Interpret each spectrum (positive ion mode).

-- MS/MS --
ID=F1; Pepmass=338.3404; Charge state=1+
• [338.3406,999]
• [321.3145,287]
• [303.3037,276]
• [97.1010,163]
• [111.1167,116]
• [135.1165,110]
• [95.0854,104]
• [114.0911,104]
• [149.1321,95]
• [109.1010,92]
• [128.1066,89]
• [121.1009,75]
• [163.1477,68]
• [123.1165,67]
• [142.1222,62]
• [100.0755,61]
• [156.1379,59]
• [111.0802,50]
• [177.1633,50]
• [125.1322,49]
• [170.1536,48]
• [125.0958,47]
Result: Likely formula C22H43NO ([M+H]+, ion C22H44NO+). Observed at 2350 s.
Peak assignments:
- 338.3406 C22H44NO+ precursor
- 321.3145 C22H41O+ loss of NH3
- 303.3037 C22H39+ loss of H2O + NH3
- 177.1633 C13H21+
- 170.1536 C10H20NO+
- 163.1477 C12H19+
- 156.1379 C9H18NO+
- 149.1321 C11H17+
- 142.1222 C8H16NO+
- 135.1165 C10H15+
- 128.1066 C7H14NO+
- 125.1322 C9H17+
- 125.0958 C8H13O+
- 123.1165 C9H15+
- 121.1009 C9H13+
- 114.0911 C6H12NO+
- 111.1167 C8H15+
- 111.0802 C7H11O+
- 109.1010 C8H13+
- 100.0755 C5H10NO+
- 97.1010 C7H13+
- 95.0854 C7H11+

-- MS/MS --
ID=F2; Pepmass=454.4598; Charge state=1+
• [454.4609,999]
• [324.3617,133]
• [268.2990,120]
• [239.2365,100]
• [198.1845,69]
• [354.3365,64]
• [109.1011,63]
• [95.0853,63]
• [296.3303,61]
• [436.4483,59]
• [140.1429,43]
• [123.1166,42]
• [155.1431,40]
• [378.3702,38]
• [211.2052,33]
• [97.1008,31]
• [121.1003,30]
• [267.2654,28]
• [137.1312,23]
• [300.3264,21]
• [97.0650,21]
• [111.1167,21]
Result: Likely formula C29H59NO2 ([M+H]+, ion C29H60NO2+). Observed at 2355 s.
Peak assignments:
- 454.4609 C29H60NO2+ precursor
- 436.4483 C29H58NO+ loss of H2O
- 354.3365 C22H44NO2+
- 324.3617 C22H46N+
- 300.3264 C19H42NO+
- 296.3303 C20H42N+
- 268.2990 C18H38N+
- 239.2365 C16H31O+
- 211.2052 C14H27O+
- 198.1845 C12H24NO+
- 155.1431 C10H19O+
- 140.1429 C9H18N+
- 137.1312 C10H17+
- 123.1166 C9H15+
- 121.1003 C9H13+
- 111.1167 C8H15+
- 109.1011 C8H13+
- 97.1008 C7H13+
- 97.0650 C6H9O+
- 95.0853 C7H11+

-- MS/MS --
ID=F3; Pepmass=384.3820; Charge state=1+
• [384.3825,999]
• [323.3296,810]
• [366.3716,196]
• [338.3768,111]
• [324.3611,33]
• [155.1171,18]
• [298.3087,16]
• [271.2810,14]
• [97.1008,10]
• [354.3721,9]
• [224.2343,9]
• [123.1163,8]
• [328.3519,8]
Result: Likely formula C24H49NO2 ([M+H]+, ion C24H50NO2+). Observed at 2358 s.
Candidates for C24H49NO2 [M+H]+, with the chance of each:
- NAE 22:0, CCCCCCCCCCCCCCCCCCCCCC(=O)NCCO 29%
- not listed 71%
Peak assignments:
- 384.3825 C24H50NO2+ precursor
- 366.3716 C24H48NO+ loss of H2O
- 338.3768 C23H48N+ loss of CH2O2
- 324.3611 C22H46N+ loss of C2H4O2
- 323.3296 C22H43O+ loss of C2H7NO

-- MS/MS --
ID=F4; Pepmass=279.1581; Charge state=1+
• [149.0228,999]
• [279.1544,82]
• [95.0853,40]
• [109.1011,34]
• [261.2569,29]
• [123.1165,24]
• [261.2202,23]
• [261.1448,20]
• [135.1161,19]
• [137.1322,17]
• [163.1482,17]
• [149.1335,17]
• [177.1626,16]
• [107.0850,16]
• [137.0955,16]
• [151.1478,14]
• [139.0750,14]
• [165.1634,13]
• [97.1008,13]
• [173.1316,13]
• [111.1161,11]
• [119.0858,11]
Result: Level 3: C16H22O4 | [M+H]+ | Dibutyl phthalate or isomer | c1(C(=O)OCCCC)ccccc1C(=O)OCCCC. Observed at 2381 s.
Peak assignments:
- 149.0228 C8H5O3+
- 137.1322 C10H17+
- 137.0955 C9H13O+
- 135.1161 C10H15+
- 123.1165 C9H15+
- 119.0858 C9H11+
- 109.1011 C8H13+
- 95.0853 C7H11+

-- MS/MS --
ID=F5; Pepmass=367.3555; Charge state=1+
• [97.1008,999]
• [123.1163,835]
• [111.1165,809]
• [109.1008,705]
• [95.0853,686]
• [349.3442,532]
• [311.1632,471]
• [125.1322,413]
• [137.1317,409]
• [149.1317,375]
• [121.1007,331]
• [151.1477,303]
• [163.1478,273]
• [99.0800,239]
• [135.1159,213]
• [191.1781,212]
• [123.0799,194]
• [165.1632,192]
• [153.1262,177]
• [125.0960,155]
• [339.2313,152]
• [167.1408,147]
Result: Composition C24H47O2+; not identified further. Observed at 2425 s.
Peak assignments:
- 349.3442 C24H45O+ loss of H2O
- 191.1781 C14H23+
- 165.1632 C12H21+
- 163.1478 C12H19+
- 153.1262 C10H17O+
- 151.1477 C11H19+
- 149.1317 C11H17+
- 137.1317 C10H17+
- 135.1159 C10H15+
- 125.1322 C9H17+
- 125.0960 C8H13O+
- 123.1163 C9H15+
- 123.0799 C8H11O+
- 121.1007 C9H13+
- 111.1165 C8H15+
- 109.1008 C8H13+
- 99.0800 C6H11O+
- 97.1008 C7H13+
- 95.0853 C7H11+

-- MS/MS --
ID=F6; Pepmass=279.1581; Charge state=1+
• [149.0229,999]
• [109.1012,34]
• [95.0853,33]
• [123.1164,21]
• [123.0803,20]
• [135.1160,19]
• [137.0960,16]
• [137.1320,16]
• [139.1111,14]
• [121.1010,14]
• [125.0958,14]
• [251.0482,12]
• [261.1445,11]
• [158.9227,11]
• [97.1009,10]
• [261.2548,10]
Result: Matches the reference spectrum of Dibutyl phthalate. Formula C16H22O4, ion [M+H]+, structure CCCCOC(=O)c1ccccc1C(=O)OCCCC. Isomers are not excluded. Observed at 2444 s.
Peak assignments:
- 149.0229 C8H5O3+
- 139.1111 C9H15O+
- 137.1320 C10H17+
- 137.0960 C9H13O+
- 135.1160 C10H15+
- 125.0958 C8H13O+
- 123.1164 C9H15+
- 123.0803 C8H11O+
- 121.1010 C9H13+
- 109.1012 C8H13+
- 95.0853 C7H11+

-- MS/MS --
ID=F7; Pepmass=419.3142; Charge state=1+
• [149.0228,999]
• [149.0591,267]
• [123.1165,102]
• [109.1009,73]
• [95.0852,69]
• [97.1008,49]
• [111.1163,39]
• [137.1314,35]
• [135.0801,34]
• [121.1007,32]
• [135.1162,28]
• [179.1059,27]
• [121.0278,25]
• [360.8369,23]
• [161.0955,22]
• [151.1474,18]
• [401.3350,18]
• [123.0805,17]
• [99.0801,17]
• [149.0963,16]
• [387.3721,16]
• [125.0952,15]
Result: Likely formula C26H42O4 ([M+H]+, ion C26H43O4+). Observed at 2461 s.
Candidates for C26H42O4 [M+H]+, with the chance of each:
- Diisononyl phthalate, CC(C)CCCCCCOC(=O)c1ccccc1C(=O)OCCCCCCC(C)C 24%
- 2-(16-methylheptadecoxycarbonyl)benzoic acid, CC(C)CCCCCCCCCCCCCCCOC(=O)c1ccccc1C(=O)O 7%
- 2-octadecoxycarbonylbenzoic acid, CCCCCCCCCCCCCCCCCCOC(=O)c1ccccc1C(=O)O 6%
- Octyl decyl phthalate, CCCCCCCCCCOC(=O)c1ccccc1C(=O)OCCCCCCCC 4%
- bis(2,3-dimethylheptan-2-yl) benzene-1,2-dicarboxylate, CCCCC(C)C(C)(C)OC(=O)c1ccccc1C(=O)OC(C)(C)C(C)CCCC 3%
- not listed 56%
Peak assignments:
- 149.0591 C9H9O2+
- 149.0228 C8H5O3+
- 123.1165 C9H15+
- 109.1009 C8H13+
- 97.1008 C7H13+
- 95.0852 C7H11+

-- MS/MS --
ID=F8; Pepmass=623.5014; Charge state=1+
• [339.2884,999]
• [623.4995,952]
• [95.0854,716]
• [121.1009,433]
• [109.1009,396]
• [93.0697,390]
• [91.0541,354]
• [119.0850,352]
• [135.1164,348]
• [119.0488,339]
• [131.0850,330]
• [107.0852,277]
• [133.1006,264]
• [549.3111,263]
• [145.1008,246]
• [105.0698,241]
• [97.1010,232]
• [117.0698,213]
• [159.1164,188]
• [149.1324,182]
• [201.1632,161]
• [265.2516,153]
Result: Likely formula C41H68O5 ([M+H-H2O]+, ion C41H67O4+). Observed at 2509 s.
Peak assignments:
- 623.4995 C41H67O4+ precursor
- 339.2884 C21H39O3+
- 265.2516 C18H33O+
- 201.1632 C15H21+
- 159.1164 C12H15+
- 149.1324 C11H17+
- 145.1008 C11H13+
- 135.1164 C10H15+
- 133.1006 C10H13+
- 131.0850 C10H11+
- 121.1009 C9H13+
- 119.0850 C9H11+
- 119.0488 C8H7O+
- 117.0698 C9H9+
- 109.1009 C8H13+
- 107.0852 C8H11+
- 105.0698 C8H9+
- 97.1010 C7H13+
- 95.0854 C7H11+
- 93.0697 C7H9+
- 91.0541 C7H7+

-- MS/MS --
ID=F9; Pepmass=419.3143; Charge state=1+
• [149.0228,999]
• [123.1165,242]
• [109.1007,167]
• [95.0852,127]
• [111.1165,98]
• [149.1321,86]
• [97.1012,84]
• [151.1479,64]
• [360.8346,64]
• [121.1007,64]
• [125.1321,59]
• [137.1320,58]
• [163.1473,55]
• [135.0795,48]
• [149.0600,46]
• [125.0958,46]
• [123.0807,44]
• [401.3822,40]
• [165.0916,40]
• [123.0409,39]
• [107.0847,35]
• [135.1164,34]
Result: Likely formula C26H42O4 ([M+H]+, ion C26H43O4+). Observed at 2523 s.
Candidates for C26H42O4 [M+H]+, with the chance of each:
- Diisononyl phthalate, CC(C)CCCCCCOC(=O)c1ccccc1C(=O)OCCCCCCC(C)C 24%
- 2-(16-methylheptadecoxycarbonyl)benzoic acid, CC(C)CCCCCCCCCCCCCCCOC(=O)c1ccccc1C(=O)O 7%
- 2-octadecoxycarbonylbenzoic acid, CCCCCCCCCCCCCCCCCCOC(=O)c1ccccc1C(=O)O 6%
- Octyl decyl phthalate, CCCCCCCCCCOC(=O)c1ccccc1C(=O)OCCCCCCCC 4%
- bis(2,3-dimethylheptan-2-yl) benzene-1,2-dicarboxylate, CCCCC(C)C(C)(C)OC(=O)c1ccccc1C(=O)OC(C)(C)C(C)CCCC 3%
- not listed 56%
Peak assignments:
- 165.0916 C10H13O2+
- 163.1473 C12H19+
- 151.1479 C11H19+
- 149.1321 C11H17+
- 149.0600 C9H9O2+
- 149.0228 C8H5O3+
- 137.1320 C10H17+
- 135.0795 C9H11O+
- 125.1321 C9H17+
- 125.0958 C8H13O+
- 123.1165 C9H15+
- 123.0807 C8H11O+
- 121.1007 C9H13+
- 111.1165 C8H15+
- 109.1007 C8H13+
- 97.1012 C7H13+
- 95.0852 C7H11+

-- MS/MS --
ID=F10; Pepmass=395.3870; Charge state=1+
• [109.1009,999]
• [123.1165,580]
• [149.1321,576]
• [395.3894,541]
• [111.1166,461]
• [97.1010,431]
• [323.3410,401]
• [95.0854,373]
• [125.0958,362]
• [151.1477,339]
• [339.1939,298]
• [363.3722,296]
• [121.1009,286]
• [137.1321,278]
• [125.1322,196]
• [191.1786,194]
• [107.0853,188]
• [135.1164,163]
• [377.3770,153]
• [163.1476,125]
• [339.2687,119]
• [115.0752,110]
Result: Likely formula C26H50O2 ([M+H]+, ion C26H51O2+). Observed at 2553 s.
Peak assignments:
- 395.3894 C26H51O2+ precursor
- 377.3770 C26H49O+ loss of H2O
- 191.1786 C14H23+
- 163.1476 C12H19+
- 151.1477 C11H19+
- 149.1321 C11H17+
- 137.1321 C10H17+
- 135.1164 C10H15+
- 125.1322 C9H17+
- 125.0958 C8H13O+
- 123.1165 C9H15+
- 121.1009 C9H13+
- 115.0752 C6H11O2+
- 111.1166 C8H15+
- 109.1009 C8H13+
- 107.0853 C8H11+
- 97.1010 C7H13+
- 95.0854 C7H11+

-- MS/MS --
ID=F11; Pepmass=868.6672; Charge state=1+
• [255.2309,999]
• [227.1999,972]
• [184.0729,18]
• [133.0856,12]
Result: Likely formula C46H90O13 ([M+NH4]+, ion C46H94NO13+). Likely class: Glycerolipids. Observed at 2560 s.
Candidates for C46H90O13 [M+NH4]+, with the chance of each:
- CCCCCCCCCCCCCC(=O)OCCOCCOCCOCCOCCOCCOCCOCCOCCOCCOC(=O)CCCCCCCCCCC (in silico) 22%
- not listed 78%
Peak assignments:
- 255.2309 C16H31O2+
- 227.1999 C14H27O2+

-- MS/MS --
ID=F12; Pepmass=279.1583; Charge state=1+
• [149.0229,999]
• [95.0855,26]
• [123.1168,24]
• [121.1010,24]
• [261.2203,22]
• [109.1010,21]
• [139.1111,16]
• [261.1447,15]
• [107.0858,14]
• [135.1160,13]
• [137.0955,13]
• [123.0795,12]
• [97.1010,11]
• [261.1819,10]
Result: Neutral formula C16H22O4 ([M+H]+); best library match Dibutyl phthalate, SMILES CCCCOC(=O)c1ccccc1C(=O)OCCCC. A positional isomer or stereoisomer could give the same spectrum. Observed at 2573 s.
Peak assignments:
- 149.0229 C8H5O3+
- 139.1111 C9H15O+
- 137.0955 C9H13O+
- 135.1160 C10H15+
- 123.1168 C9H15+
- 123.0795 C8H11O+
- 121.1010 C9H13+
- 109.1010 C8H13+
- 95.0855 C7H11+

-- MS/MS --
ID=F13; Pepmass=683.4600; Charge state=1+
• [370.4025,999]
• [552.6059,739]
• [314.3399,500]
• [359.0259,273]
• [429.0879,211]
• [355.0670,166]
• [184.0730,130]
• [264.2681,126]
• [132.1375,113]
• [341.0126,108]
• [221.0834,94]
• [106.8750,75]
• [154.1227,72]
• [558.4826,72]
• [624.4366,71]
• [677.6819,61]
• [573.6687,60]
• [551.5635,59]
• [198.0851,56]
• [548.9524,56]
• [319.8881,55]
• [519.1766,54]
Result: Composition C40H63N2O7+; not identified further. Another ion of the same compound would help confirm this. Observed at 2577 s.
Peak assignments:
- 370.4025 C24H52NO+
- 314.3399 C20H44NO+
- 264.2681 C18H34N+
- 184.0730 C9H12O4+•
- 154.1227 C9H16NO+
- 132.1375 C7H18NO+

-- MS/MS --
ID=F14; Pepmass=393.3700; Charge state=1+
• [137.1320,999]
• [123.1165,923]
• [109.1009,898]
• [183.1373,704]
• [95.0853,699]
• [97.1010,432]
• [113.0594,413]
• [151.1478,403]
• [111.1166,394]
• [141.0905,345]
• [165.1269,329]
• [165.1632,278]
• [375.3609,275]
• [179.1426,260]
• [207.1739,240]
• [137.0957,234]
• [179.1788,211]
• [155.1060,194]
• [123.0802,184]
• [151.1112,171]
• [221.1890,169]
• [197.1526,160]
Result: Tentative composition C26H49O2+. Observed at 2587 s.
Peak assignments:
- 375.3609 C26H47O+ loss of H2O
- 221.1890 C15H25O+
- 207.1739 C14H23O+
- 197.1526 C12H21O2+
- 183.1373 C11H19O2+
- 179.1788 C13H23+
- 179.1426 C12H19O+
- 165.1632 C12H21+
- 165.1269 C11H17O+
- 155.1060 C9H15O2+
- 151.1478 C11H19+
- 151.1112 C10H15O+
- 141.0905 C8H13O2+
- 137.1320 C10H17+
- 137.0957 C9H13O+
- 123.1165 C9H15+
- 123.0802 C8H11O+
- 113.0594 C6H9O2+
- 111.1166 C8H15+
- 109.1009 C8H13+
- 97.1010 C7H13+
- 95.0853 C7H11+

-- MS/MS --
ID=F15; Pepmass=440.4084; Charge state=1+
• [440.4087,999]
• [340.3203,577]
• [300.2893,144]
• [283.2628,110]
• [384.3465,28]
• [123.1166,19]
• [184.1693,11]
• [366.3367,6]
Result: Likely formula C27H53NO3 ([M+H]+, ion C27H54NO3+). Observed at 2590 s.
Candidates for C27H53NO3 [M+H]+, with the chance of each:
- CCCCCCCCCCCCCCCC(=O)OCCN1C(C)(C)CC(O)CC1(C)C (in silico) 20%
- not listed 80%
Peak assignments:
- 440.4087 C27H54NO3+ precursor
- 384.3465 C23H46NO3+ loss of C4H8
- 340.3203 C21H42NO2+
- 300.2893 C18H38NO2+
- 283.2628 C18H35O2+

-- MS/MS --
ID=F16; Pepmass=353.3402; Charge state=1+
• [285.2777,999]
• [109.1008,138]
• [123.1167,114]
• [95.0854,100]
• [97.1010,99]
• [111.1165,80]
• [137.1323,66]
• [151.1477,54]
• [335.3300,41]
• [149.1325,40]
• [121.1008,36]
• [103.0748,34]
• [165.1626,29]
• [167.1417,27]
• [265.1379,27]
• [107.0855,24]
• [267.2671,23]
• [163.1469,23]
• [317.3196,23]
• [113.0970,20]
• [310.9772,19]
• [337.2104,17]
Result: Likely formula C23H44O2 ([M+H]+, ion C23H45O2+). Observed at 2615 s.
Peak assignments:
- 335.3300 C23H43O+ loss of H2O
- 285.2777 C18H37O2+ loss of C5H8
- 151.1477 C11H19+
- 137.1323 C10H17+
- 123.1167 C9H15+
- 111.1165 C8H15+
- 109.1008 C8H13+
- 97.1010 C7H13+
- 95.0854 C7H11+

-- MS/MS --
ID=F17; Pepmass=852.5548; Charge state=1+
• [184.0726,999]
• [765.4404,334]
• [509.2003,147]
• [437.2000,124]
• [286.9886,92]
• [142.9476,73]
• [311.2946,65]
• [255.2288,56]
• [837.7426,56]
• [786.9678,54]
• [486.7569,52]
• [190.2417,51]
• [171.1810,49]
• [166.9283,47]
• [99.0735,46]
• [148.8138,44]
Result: [M+H]+ of PC 42:11, C50H78NO8P (rule-based lipid annotation). Observed at 2627 s.
Peak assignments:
- 311.2946 C20H39O2+
- 184.0726 C5H15NO4P+

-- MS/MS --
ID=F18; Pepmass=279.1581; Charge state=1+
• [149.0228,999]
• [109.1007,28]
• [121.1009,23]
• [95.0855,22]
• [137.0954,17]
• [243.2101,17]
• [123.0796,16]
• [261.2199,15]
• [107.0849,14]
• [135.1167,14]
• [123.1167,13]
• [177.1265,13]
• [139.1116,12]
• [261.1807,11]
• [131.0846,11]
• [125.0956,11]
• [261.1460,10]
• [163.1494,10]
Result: [M+H]+ of C16H22O4. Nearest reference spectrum Dibutyl phthalate, CCCCOC(=O)c1ccccc1C(=O)OCCCC; the fit is partial, so an isomer is as likely. Observed at 2638 s.
Peak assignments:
- 149.0228 C8H5O3+
- 139.1116 C9H15O+
- 137.0954 C9H13O+
- 135.1167 C10H15+
- 125.0956 C8H13O+
- 123.1167 C9H15+
- 123.0796 C8H11O+
- 121.1009 C9H13+
- 109.1007 C8H13+
- 95.0855 C7H11+

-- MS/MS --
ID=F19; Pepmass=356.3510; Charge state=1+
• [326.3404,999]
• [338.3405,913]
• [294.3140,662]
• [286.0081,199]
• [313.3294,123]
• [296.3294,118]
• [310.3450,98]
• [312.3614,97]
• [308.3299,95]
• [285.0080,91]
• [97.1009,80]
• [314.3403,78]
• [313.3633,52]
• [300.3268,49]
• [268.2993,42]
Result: Likely formula C22H45NO2 ([M+H]+, ion C22H46NO2+). Observed at 2665 s.
Peak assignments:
- 338.3405 C22H44NO+ loss of H2O
- 326.3404 C21H44NO+ loss of CH2O
- 314.3403 C20H44NO+ loss of C2H2O
- 312.3614 C21H46N+ loss of CO2
- 310.3450 C21H44N+ loss of CH2O2
- 308.3299 C21H42N+ loss of CH4O2
- 300.3268 C19H42NO+ loss of C3H4O
- 296.3294 C20H42N+ loss of C2H4O2
- 294.3140 C20H40N+ loss of C2H6O2
- 268.2993 C18H38N+ loss of C4H8O2
- 97.1009 C7H13+

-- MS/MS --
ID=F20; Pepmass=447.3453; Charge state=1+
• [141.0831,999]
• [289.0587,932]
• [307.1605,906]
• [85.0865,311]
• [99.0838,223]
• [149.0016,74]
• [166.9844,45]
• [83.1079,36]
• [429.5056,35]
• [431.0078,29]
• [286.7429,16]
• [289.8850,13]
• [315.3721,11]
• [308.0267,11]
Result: Unassigned. Observed at 2671 s.

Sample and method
Organism: Homo sapiens
Mass spectrometer: LTQ Orbitrap Velos
This injection: time: 36 h; treatment: mock infection (control); material: primary lung fibroblasts; method: lipidomics LC-MS/MS, HSST3 column, positive mode
Title: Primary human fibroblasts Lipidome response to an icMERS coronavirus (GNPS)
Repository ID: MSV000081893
